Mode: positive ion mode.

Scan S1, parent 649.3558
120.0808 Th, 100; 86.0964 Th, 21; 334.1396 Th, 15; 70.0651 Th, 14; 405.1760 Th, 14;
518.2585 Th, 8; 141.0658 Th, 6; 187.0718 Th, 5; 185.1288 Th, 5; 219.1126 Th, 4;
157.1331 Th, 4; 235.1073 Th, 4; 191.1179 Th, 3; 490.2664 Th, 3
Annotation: Ion C31H49N6O9+, likely [M+H]+ of C31H48N6O9; structure open. Eluted at 283 s.
Peak assignments: 70.0651 C4H8N+; 86.0964 C5H12N+; 120.0808 C8H10N+; 141.0658 C6H9N2O2+; 185.1288 C9H17N2O2+; 219.1126 C12H15N2O2+; 334.1396 C16H20N3O5+; 405.1760 C19H25N4O6+

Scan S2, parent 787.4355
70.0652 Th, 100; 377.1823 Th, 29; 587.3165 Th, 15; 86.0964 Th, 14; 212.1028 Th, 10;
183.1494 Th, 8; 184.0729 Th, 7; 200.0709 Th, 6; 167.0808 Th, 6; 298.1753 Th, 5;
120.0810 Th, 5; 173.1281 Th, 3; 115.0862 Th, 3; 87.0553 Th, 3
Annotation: Ion C38H59N8O10+, likely [M+H]+ of C38H58N8O10; structure open. Eluted at 283 s.
Peak assignments: 70.0652 C4H8N+; 86.0964 C5H12N+; 120.0810 C8H10N+; 167.0808 C8H11N2O2+; 183.1494 C10H19N2O+; 200.0709 C12H10NO2+; 212.1028 C9H14N3O3+; 298.1753 C14H24N3O4+

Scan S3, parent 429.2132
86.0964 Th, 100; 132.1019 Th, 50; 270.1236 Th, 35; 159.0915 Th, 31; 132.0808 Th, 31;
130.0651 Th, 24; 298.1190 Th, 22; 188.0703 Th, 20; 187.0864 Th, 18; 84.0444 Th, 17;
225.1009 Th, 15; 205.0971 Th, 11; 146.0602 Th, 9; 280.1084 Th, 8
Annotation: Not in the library, but it fragments like Neogen (CCC(C)C(N)C(=O)NC(CCC(=O)O)C(=O)NC(Cc1c[nH]c2ccccc12)C(=O)O) offset by -18.0106 = -H2O. Ion formula C22H29N4O5+. Reads as water lost: an anhydro form, or an in-source dehydration ion of the same compound. Treat the relationship as a lead only. Eluted at 287 s.
Peak assignments: 84.0444 C4H6NO+; 86.0964 C5H12N+; 130.0651 C9H8N+; 132.0808 C9H10N+; 146.0602 C9H8NO+; 159.0915 C10H11N2+; 187.0864 C11H11N2O+; 188.0703 C11H10NO2+; 205.0971 C11H13N2O2+; 270.1236 C15H16N3O2+ (C7H13NO3 lost); 280.1084 C16H14N3O2+ (C6H15NO3 lost); 298.1190 C16H16N3O3+ (C6H13NO2 lost)

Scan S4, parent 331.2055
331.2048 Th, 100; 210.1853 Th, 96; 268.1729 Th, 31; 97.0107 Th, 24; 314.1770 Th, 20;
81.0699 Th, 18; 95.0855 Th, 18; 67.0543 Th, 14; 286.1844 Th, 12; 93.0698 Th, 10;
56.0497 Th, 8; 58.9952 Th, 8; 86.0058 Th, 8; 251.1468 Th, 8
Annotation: Ion C16H31N2O3S+, likely [M+H]+ of C16H30N2O3S; structure open. Eluted at 292 s.
Peak assignments: 56.0497 C3H6N+; 58.9952 C2H3S+; 67.0543 C5H7+; 81.0699 C6H9+; 86.0058 C3H4NS+; 93.0698 C7H9+; 95.0855 C7H11+; 97.0107 C5H5S+; 210.1853 C13H24NO+ (C3H7NO2S lost); 251.1468 C15H23OS+ (CH8N2O2 lost); 268.1729 C15H26NOS+ (CH5NO2 lost); 286.1844 C15H28NO2S+ (CH3NO lost); 331.2048 C16H31N2O3S+ precursor

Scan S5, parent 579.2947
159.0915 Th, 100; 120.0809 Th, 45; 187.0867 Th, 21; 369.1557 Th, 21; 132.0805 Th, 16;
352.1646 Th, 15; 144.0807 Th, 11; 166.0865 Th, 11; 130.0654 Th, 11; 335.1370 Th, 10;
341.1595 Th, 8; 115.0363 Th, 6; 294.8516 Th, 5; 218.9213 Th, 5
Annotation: Ion C30H39N6O6+, likely [M+H]+ of C30H38N6O6; structure open. Class: Polypeptides. Eluted at 294 s.
Peak assignments: 120.0809 C8H10N+; 130.0654 C9H8N+; 132.0805 C9H10N+; 144.0807 C10H10N+; 159.0915 C10H11N2+; 166.0865 C9H12NO2+; 187.0867 C11H11N2O+; 341.1595 C18H21N4O3+; 352.1646 C20H22N3O3+; 369.1557 C19H21N4O4+

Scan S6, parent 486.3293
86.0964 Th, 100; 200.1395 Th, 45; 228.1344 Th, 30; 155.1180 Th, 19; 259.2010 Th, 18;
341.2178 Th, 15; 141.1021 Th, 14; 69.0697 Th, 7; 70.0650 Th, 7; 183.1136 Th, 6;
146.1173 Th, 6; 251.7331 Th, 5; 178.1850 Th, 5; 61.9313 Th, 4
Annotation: Ion C23H44N5O6+, likely [M+H]+ of C23H43N5O6; structure open. Eluted at 295 s.
Peak assignments: 69.0697 C5H9+; 70.0650 C4H8N+; 86.0964 C5H12N+; 141.1021 C7H13N2O+; 146.1173 C7H16NO2+; 155.1180 C8H15N2O+; 183.1136 C9H15N2O2+; 200.1395 C9H18N3O2+; 228.1344 C10H18N3O3+; 259.2010 C13H27N2O3+; 341.2178 C16H29N4O4+ (C7H15NO2 lost)

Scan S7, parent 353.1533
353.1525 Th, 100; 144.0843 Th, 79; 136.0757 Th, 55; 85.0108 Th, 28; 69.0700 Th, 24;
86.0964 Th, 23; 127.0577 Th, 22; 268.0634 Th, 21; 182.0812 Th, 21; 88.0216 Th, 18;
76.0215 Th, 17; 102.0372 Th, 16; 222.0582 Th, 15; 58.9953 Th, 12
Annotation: Ion C17H25N2O4S+, likely [M+H]+ of C17H24N2O4S; structure open. Class: Carboxylic acids and derivatives. Eluted at 298 s.
Peak assignments: 58.9953 C2H3S+; 69.0700 C5H9+; 76.0215 C2H6NS+; 85.0108 C4H5S+; 86.0964 C5H12N+; 88.0216 C3H6NS+; 102.0372 C4H8NS+; 127.0577 C7H11S+; 136.0757 C8H10NO+; 144.0843 C7H14NS+; 182.0812 C9H12NO3+ (C8H13NOS lost); 222.0582 C11H12NO2S+ (C6H13NO2 lost); 268.0634 C12H14NO4S+ (C5H11N lost); 353.1525 C17H25N2O4S+ precursor
Chance of each structure for C17H24N2O4S [M+H]+: 9% CC(C)CC1NC(C(=O)NC(Cc2ccc(O)cc2)C(=O)O)CS1 (in silico); 3% CC(C)(C)C1NC(C(=O)NC(Cc2ccc(O)cc2)C(=O)O)CS1 (in silico); 88% none of these

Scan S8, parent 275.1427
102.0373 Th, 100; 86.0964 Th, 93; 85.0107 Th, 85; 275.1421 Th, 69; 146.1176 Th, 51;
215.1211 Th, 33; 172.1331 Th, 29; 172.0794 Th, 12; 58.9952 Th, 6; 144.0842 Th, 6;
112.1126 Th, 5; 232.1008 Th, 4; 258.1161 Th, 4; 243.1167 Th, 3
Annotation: Ion C12H23N2O3S+, likely [M+H]+ of C12H22N2O3S; structure open. Eluted at 298 s.
Peak assignments: 58.9952 C2H3S+; 85.0107 C4H5S+ (C8H18N2O3 lost); 86.0964 C5H12N+ (C7H11NO3S lost); 102.0373 C4H8NS+ (C8H15NO3 lost); 112.1126 C7H14N+ (C5H9NO3S lost); 144.0842 C7H14NS+ (C5H9NO3 lost); 146.1176 C7H16NO2+ (C5H7NOS lost); 172.0794 C8H14NOS+ (C4H9NO2 lost); 172.1331 C9H18NO2+ (C3H5NOS lost); 215.1211 C10H19N2OS+ (C2H4O2 lost); 275.1421 C12H23N2O3S+ precursor

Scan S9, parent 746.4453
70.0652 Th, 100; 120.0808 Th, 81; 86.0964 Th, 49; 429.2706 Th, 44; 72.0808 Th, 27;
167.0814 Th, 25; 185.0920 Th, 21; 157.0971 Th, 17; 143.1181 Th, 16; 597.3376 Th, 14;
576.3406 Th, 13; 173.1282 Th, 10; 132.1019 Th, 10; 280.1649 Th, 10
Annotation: Ion C37H60N7O9+, likely [M+H]+ of C37H59N7O9; structure open. Eluted at 304 s.
Peak assignments: 70.0652 C4H8N+; 72.0808 C4H10N+; 86.0964 C5H12N+; 120.0808 C8H10N+; 132.1019 C6H14NO2+; 143.1181 C7H15N2O+; 157.0971 C7H13N2O2+; 167.0814 C8H11N2O2+; 173.1282 C8H17N2O2+; 185.0920 C8H13N2O3+; 280.1649 C14H22N3O3+; 429.2706 C20H37N4O6+; 597.3376 C31H45N6O6+ (C6H15NO3 lost)

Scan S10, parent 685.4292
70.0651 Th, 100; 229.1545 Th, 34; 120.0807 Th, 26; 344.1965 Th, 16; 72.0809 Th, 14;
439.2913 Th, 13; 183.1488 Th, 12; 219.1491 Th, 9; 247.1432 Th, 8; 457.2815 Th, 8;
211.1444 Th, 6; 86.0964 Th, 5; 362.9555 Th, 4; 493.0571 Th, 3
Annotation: Ion C36H57N6O7+, likely [M+H]+ of C36H56N6O7; structure open. Eluted at 304 s.
Peak assignments: 70.0651 C4H8N+; 72.0809 C4H10N+; 86.0964 C5H12N+; 120.0807 C8H10N+; 183.1488 C10H19N2O+; 211.1444 C11H19N2O2+; 219.1491 C13H19N2O+; 229.1545 C11H21N2O3+; 344.1965 C19H26N3O3+; 439.2913 C22H39N4O5+; 457.2815 C25H37N4O4+

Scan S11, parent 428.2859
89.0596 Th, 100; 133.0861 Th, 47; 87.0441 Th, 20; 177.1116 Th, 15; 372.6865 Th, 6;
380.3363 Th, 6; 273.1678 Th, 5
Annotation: Ion C19H42NO9+, likely [M+NH4]+ of C19H38O9; structure open. Eluted at 305 s.
Peak assignments: 87.0441 C4H7O2+; 89.0596 C4H9O2+; 133.0861 C6H13O3+; 177.1116 C8H17O4+
Chance of each structure for C19H38O9 [M+NH4]+: 33% C=CCOCCOCCOCCOCCOCCOCCOCCOCCO; 14% CC(C)(C)OC(=O)CCOCCOCCOCCOCCOCCOCCO; 8% C=C(C)OCCOCCOCCOCCOCCOCCOCCOCCO; 4% OCCOCCOCCOCCOCCOCCOCCOC1CCCCO1; 3% COC(=O)CCOCCOCCOCCOCCOCCOCCOC(C)C; 38% none of these

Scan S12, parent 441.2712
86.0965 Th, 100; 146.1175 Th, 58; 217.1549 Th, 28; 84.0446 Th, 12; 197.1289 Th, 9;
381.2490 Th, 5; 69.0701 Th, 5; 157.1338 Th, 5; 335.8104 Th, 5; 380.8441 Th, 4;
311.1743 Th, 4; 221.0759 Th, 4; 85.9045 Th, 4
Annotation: Ion C21H37N4O6+, likely [M+H]+ of C21H36N4O6; structure open. Eluted at 311 s.
Peak assignments: 69.0701 C5H9+; 84.0446 C4H6NO+; 86.0965 C5H12N+; 146.1175 C7H16NO2+; 157.1338 C8H17N2O+; 197.1289 C10H17N2O2+; 217.1549 C10H21N2O3+; 221.0759 C7H13N2O6+; 311.1743 C19H23N2O2+ (C2H14N2O4 lost); 381.2490 C19H33N4O4+ (C2H4O2 lost)
Chance of each structure for C21H36N4O6 [M+H]+: 13% CCC(C)C(NC(=O)C1CCC(=O)N1)C(=O)NC(C)C(=O)NC(CC(C)C)C(=O)OC (in silico); 5% CCC(C)C(NC(=O)C1CCC(=O)N1)C(=O)NC(C)C(=O)NC(C(=O)OC)C(C)CC (in silico); 82% none of these

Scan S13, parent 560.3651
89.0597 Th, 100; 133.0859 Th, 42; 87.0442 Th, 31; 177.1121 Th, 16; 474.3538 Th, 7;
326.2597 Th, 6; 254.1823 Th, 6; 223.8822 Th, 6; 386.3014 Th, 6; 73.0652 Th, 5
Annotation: Ion C25H54NO12+, likely [M+NH4]+ of C25H50O12; structure open. Eluted at 316 s.
Peak assignments: 73.0652 C4H9O+; 87.0442 C4H7O2+; 89.0597 C4H9O2+; 133.0859 C6H13O3+; 177.1121 C8H17O4+
Chance of each structure for C25H50O12 [M+NH4]+: 12% COC(=O)CCOCCOCCOCCOCCOCCOCCOCCOCCOCCOC(C)C; 11% CC(C)(C)OC(=O)CCOCCOCCOCCOCCOCCOCCOCCOCCOCCO; 9% C=CCOCCOCCOCCOCCOCCOCCOCCOCCOCCOCCOCCO; 3% OCCOCCOCCOCCOCCOCCOCCOCCOCCOCCOC1CCCCO1; 65% none of these

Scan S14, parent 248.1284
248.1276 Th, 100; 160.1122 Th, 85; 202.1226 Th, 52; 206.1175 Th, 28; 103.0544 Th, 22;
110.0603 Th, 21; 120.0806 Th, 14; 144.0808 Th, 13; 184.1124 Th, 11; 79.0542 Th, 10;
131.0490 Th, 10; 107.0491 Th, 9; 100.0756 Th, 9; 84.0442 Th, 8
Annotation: Ion C14H18NO3+, likely [M+H]+ of C14H17NO3; structure open. Eluted at 318 s.
Peak assignments: 79.0542 C6H7+ (C8H11NO3 lost); 84.0442 C4H6NO+ (C10H12O2 lost); 100.0756 C5H10NO+ (C9H8O2 lost); 103.0544 C8H7+ (C6H11NO3 lost); 107.0491 C7H7O+ (C7H11NO2 lost); 110.0603 C6H8NO+ (C8H10O2 lost); 120.0806 C8H10N+ (C6H8O3 lost); 131.0490 C9H7O+ (C5H11NO2 lost); 144.0808 C10H10N+ (C4H8O3 lost); 160.1122 C11H14N+ (C3H4O3 lost); 184.1124 C13H14N+ (CH2O2 + H2O lost); 202.1226 C13H16NO+ (CH2O2 lost); 206.1175 C12H16NO2+ (C2H2O lost); 248.1276 C14H18NO3+ precursor
Chance of each structure for C14H17NO3 [M+H]+: 44% 2-(4-oxopent-2-en-2-ylamino)-3-phenylpropanoic acid, CC(=O)C=C(C)NC(Cc1ccccc1)C(=O)O; 56% none of these

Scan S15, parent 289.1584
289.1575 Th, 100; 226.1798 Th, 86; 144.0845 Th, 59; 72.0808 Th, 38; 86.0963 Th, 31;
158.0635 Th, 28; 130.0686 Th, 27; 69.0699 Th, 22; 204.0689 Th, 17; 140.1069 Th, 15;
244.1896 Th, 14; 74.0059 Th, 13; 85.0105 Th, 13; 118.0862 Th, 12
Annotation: Ion C13H25N2O3S+, likely [M+H]+ of C13H24N2O3S; structure open. Eluted at 326 s.
Peak assignments: 69.0699 C5H9+; 72.0808 C4H10N+; 74.0059 C2H4NS+; 85.0105 C4H5S+; 86.0963 C5H12N+; 118.0862 C5H12NO2+ (C8H13NOS lost); 130.0686 C6H12NS+ (C7H13NO3 lost); 140.1069 C8H14NO+ (C5H11NO2S lost); 144.0845 C7H14NS+ (C6H11NO3 lost); 158.0635 C7H12NOS+ (C6H13NO2 lost); 204.0689 C8H14NO3S+ (C5H11N lost); 226.1798 C13H24NO2+ (HNOS lost); 289.1575 C13H25N2O3S+ precursor
Chance of each structure for C13H24N2O3S [M+H]+: 12% CC(C)CC1NC(C(=O)NC(C(=O)O)C(C)C)CS1 (in silico); 4% CC(C)C(NC(=O)C1CSC(C(C)(C)C)N1)C(=O)O (in silico); 84% none of these

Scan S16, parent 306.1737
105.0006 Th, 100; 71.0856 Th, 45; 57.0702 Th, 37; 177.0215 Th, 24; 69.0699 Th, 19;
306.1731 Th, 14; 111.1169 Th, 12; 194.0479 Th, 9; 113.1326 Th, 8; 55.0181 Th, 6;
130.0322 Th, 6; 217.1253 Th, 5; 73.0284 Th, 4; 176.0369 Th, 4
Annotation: Composition C14H28NO4S+; not identified further. Class: Carboxylic acids and derivatives. Eluted at 332 s.
Peak assignments: 55.0181 C3H3O+; 57.0702 C4H9+; 69.0699 C5H9+; 71.0856 C5H11+; 73.0284 C3H5O2+; 105.0006 C3H5O2S+; 111.1169 C8H15+ (C6H13NO4S lost); 113.1326 C8H17+ (C6H11NO4S lost); 130.0322 C5H8NOS+ (C9H20O3 lost); 177.0215 C6H9O4S+ (C8H19N lost); 194.0479 C6H12NO4S+ (C8H16 lost); 217.1253 C11H21O2S+ (C3H7NO2 lost); 306.1731 C14H28NO4S+ precursor

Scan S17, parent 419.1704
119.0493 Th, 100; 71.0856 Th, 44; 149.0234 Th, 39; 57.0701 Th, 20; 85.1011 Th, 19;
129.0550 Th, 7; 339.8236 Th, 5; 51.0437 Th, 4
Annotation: Best ion formula, uncertain: C22H27O8+. This ion alone may not settle the call. Eluted at 337 s.
Peak assignments: 57.0701 C4H9+; 71.0856 C5H11+; 85.1011 C6H13+; 119.0493 C8H7O+; 129.0550 C6H9O3+; 149.0234 C8H5O3+

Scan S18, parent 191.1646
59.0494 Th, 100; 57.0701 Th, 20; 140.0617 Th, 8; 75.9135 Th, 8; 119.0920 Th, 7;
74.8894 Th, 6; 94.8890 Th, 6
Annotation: Ion C10H23O3+, likely [M+H]+ of C10H22O3; structure open. Eluted at 339 s.
Peak assignments: 57.0701 C4H9+ (C6H14O3 lost); 59.0494 C3H7O+ (C7H16O2 lost)
Chance of each structure for C10H22O3 [M+H]+: 13% 3-(3-butoxypropoxy)propan-1-ol, CCCCOCCCOCCCO (in silico); 4% 3-[3-(2-methylpropoxy)propoxy]propan-1-ol, CC(C)COCCCOCCCO; 83% none of these

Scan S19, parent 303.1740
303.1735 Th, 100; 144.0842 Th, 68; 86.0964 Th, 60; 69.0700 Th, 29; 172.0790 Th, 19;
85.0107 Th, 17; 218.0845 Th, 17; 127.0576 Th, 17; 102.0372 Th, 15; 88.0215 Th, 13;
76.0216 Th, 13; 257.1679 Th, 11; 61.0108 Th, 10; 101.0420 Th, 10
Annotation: Ion C14H27N2O3S+, likely [M+H]+ of C14H26N2O3S; structure open. Eluted at 350 s.
Peak assignments: 61.0108 C2H5S+; 69.0700 C5H9+; 76.0216 C2H6NS+; 85.0107 C4H5S+; 86.0964 C5H12N+; 88.0215 C3H6NS+; 101.0420 C5H9S+; 102.0372 C4H8NS+; 127.0576 C7H11S+ (C7H16N2O3 lost); 144.0842 C7H14NS+ (C7H13NO3 lost); 172.0790 C8H14NOS+ (C6H13NO2 lost); 218.0845 C9H16NO3S+ (C5H11N lost); 257.1679 C13H25N2OS+ (CH2O2 lost); 303.1735 C14H27N2O3S+ precursor

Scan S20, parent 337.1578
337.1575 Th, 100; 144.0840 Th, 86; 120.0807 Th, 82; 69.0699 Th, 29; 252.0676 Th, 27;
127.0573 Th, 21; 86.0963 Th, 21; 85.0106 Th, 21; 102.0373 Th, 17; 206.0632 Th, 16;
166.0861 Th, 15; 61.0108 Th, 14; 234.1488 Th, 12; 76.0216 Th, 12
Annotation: Ion C17H25N2O3S+, likely [M+H]+ of C17H24N2O3S; structure open. Eluted at 358 s.
Peak assignments: 61.0108 C2H5S+; 69.0699 C5H9+; 76.0216 C2H6NS+; 85.0106 C4H5S+; 86.0963 C5H12N+; 102.0373 C4H8NS+; 120.0807 C8H10N+; 127.0573 C7H11S+; 144.0840 C7H14NS+ (C10H11NO3 lost); 166.0861 C9H12NO2+ (C8H13NOS lost); 206.0632 C11H12NOS+ (C6H13NO2 lost); 234.1488 C14H20NO2+ (C3H5NOS lost); 337.1575 C17H25N2O3S+ precursor
Chance of each structure for C17H24N2O3S [M+H]+: 15% CC(C)CC1NC(C(=O)NC(Cc2ccccc2)C(=O)O)CS1 (in silico); 85% none of these

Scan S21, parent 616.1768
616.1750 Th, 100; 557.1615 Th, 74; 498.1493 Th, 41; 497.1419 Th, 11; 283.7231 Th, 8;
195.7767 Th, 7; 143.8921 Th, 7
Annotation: No confident match or formula. Eluted at 366 s.

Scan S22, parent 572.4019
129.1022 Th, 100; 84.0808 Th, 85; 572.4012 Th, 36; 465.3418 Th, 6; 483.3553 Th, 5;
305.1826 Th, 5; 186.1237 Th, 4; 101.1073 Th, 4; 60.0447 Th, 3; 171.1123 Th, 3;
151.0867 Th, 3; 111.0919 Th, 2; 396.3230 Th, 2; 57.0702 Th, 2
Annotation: Ion C28H54N5O7+, likely [M+H]+ of C28H53N5O7; structure open. Eluted at 368 s.
Peak assignments: 84.0808 C5H10N+; 129.1022 C6H13N2O+; 186.1237 C8H16N3O2+; 305.1826 C12H25N4O5+; 465.3418 C25H45N4O4+ (C3H9NO3 lost); 483.3553 C25H47N4O5+ (C3H7NO2 lost); 572.4012 C28H54N5O7+ precursor

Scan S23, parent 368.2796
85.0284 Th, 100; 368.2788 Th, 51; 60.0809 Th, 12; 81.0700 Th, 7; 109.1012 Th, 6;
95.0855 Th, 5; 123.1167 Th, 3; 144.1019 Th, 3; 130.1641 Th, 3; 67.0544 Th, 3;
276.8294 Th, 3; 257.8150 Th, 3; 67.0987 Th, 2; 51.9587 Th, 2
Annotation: Composition C21H38NO4+; not identified further. Eluted at 369 s.
Peak assignments: 60.0809 C3H10N+; 81.0700 C6H9+; 85.0284 C4H5O2+; 95.0855 C7H11+; 109.1012 C8H13+; 368.2788 C21H38NO4+ precursor

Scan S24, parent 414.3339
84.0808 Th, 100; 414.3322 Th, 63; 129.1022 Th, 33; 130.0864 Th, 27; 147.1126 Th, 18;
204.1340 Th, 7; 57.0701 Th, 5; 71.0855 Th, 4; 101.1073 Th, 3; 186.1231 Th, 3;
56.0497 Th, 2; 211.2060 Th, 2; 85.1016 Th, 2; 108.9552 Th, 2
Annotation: Ion C22H44N3O4+, likely [M+H]+ of C22H43N3O4; structure open. Eluted at 374 s.
Peak assignments: 57.0701 C4H9+; 84.0808 C5H10N+; 129.1022 C6H13N2O+; 130.0864 C6H12NO2+; 147.1126 C6H15N2O2+; 204.1340 C8H18N3O3+; 414.3322 C22H44N3O4+ precursor
Chance of each structure for C22H43N3O4 [M+H]+: 22% CCCCCCCCCCCCCC(=O)NCC(=O)NC(CCCCN)C(=O)O (in silico); 78% none of these

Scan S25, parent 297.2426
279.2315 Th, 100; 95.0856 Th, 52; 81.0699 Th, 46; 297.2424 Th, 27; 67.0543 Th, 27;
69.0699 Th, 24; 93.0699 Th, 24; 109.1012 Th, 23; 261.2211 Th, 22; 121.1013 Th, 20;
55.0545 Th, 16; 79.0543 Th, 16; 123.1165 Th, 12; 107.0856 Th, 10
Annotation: Composition C18H33O3+; not identified further. Eluted at 381 s.
Peak assignments: 55.0545 C4H7+; 67.0543 C5H7+; 69.0699 C5H9+; 79.0543 C6H7+; 81.0699 C6H9+; 93.0699 C7H9+; 95.0856 C7H11+; 107.0856 C8H11+ (C10H22O3 lost); 109.1012 C8H13+ (C10H20O3 lost); 121.1013 C9H13+ (C9H20O3 lost); 123.1165 C9H15+ (C9H18O3 lost); 261.2211 C18H29O+ (2 H2O lost); 279.2315 C18H31O2+ (H2O lost); 297.2424 C18H33O3+ precursor

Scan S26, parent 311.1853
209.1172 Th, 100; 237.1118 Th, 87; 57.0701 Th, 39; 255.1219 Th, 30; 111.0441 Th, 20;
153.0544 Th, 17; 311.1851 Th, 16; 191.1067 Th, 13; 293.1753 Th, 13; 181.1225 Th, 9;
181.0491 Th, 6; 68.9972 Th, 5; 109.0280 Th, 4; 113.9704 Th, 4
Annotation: Composition C17H27O5+; not identified further. Eluted at 383 s.
Peak assignments: 57.0701 C4H9+; 68.9972 C3HO2+; 109.0280 C6H5O2+; 111.0441 C6H7O2+; 153.0544 C8H9O3+ (C9H18O2 lost); 181.0491 C9H9O4+ (C8H18O lost); 181.1225 C11H17O2+ (C6H10O3 lost); 191.1067 C12H15O2+ (C5H12O3 lost); 209.1172 C12H17O3+ (C5H10O2 lost); 237.1118 C13H17O4+ (C4H10O lost); 255.1219 C13H19O5+ (C4H8 lost); 293.1753 C17H25O4+ (H2O lost); 311.1851 C17H27O5+ precursor

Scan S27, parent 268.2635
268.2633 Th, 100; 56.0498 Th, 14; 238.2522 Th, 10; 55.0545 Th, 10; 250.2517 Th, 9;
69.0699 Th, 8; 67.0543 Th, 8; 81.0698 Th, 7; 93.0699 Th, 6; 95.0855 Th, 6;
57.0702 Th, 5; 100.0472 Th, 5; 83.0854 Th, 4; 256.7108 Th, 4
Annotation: Composition C17H34NO+; not identified further. Eluted at 385 s.
Peak assignments: 55.0545 C4H7+; 56.0498 C3H6N+; 57.0702 C4H9+; 67.0543 C5H7+; 69.0699 C5H9+ (C12H25NO lost); 81.0698 C6H9+ (C11H25NO lost); 83.0854 C6H11+ (C11H23NO lost); 93.0699 C7H9+ (C10H25NO lost); 95.0855 C7H11+ (C10H23NO lost); 238.2522 C16H32N+ (CH2O lost); 268.2633 C17H34NO+ precursor

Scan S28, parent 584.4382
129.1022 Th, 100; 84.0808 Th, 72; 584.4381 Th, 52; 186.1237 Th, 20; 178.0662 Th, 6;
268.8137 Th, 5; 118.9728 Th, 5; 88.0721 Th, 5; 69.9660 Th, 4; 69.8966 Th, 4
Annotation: Composition C30H58N5O6+; not identified further. Eluted at 388 s.
Peak assignments: 84.0808 C5H10N+; 129.1022 C6H13N2O+; 186.1237 C8H16N3O2+; 584.4381 C30H58N5O6+ precursor

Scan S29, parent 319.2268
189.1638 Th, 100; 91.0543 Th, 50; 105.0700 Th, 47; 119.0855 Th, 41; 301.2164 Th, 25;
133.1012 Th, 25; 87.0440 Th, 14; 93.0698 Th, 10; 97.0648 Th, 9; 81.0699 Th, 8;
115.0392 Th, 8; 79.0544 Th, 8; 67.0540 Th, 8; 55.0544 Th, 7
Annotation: Composition C20H31O3+; not identified further. Eluted at 412 s.
Peak assignments: 55.0544 C4H7+; 67.0540 C5H7+; 79.0544 C6H7+; 81.0699 C6H9+; 87.0440 C4H7O2+; 91.0543 C7H7+; 93.0698 C7H9+; 97.0648 C6H9O+; 105.0700 C8H9+; 115.0392 C5H7O3+; 119.0855 C9H11+; 133.1012 C10H13+ (C10H18O3 lost); 189.1638 C14H21+ (C6H10O3 lost); 301.2164 C20H29O2+ (H2O lost)

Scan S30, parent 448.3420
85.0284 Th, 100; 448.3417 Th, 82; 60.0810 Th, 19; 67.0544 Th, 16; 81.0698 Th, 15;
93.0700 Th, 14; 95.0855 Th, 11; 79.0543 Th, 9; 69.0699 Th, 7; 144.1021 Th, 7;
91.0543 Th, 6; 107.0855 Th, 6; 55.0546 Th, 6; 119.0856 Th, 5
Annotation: Lipid CAR 20:4 (C27H45NO4, [M+H]+), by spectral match. Eluted at 416 s.
Peak assignments: 55.0546 C4H7+; 60.0810 C3H10N+; 67.0544 C5H7+; 69.0699 C5H9+; 79.0543 C6H7+; 81.0698 C6H9+; 85.0284 C4H5O2+; 91.0543 C7H7+; 93.0700 C7H9+; 95.0855 C7H11+; 107.0855 C8H11+; 119.0856 C9H11+; 144.1021 C7H14NO2+; 448.3417 C27H46NO4+ precursor

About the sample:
Species: Homo sapiens
Acquired on: Q Exactive
Sample metadata: clinical group: cystic fibrosis; treatment: before Trikafta
Data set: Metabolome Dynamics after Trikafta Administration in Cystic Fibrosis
